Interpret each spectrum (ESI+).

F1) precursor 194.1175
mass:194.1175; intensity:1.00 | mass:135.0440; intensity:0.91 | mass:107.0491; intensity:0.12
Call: Ion formula C11H16NO2+; adduct and structure open. RT 13.2 min.
Assigned peaks: m/z 107.0491 C7H7O+ | m/z 135.0440 C8H7O2+ | m/z 194.1175 precursor

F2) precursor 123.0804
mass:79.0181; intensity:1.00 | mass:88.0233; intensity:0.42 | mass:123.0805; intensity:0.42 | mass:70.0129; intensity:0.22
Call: Ion C8H11O+, likely [M+H]+ of C8H10O; structure open. RT 13.1 min.
Assigned peaks: m/z 79.0181 C5H3O+ | m/z 123.0805 precursor

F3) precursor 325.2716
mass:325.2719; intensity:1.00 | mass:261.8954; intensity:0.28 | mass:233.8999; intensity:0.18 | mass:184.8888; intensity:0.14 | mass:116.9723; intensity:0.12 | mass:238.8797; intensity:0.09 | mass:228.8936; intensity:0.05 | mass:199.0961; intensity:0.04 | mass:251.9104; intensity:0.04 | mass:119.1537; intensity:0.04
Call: Not annotated. RT 13.4 min.

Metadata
Mass spectrometer: Q Exactive
Preparation in this study: Natural products mixture analysed on a Q Exactive with a 10 cm C18 column.
Study design: A mixture of natural products from the NIH collection was analysed by LC-MS on a Q Exactive.
Method: Q Exactive, C18 column 10 cm
Material: NIH natural products mixture
Data set: NIH NP mixture UV
Accession: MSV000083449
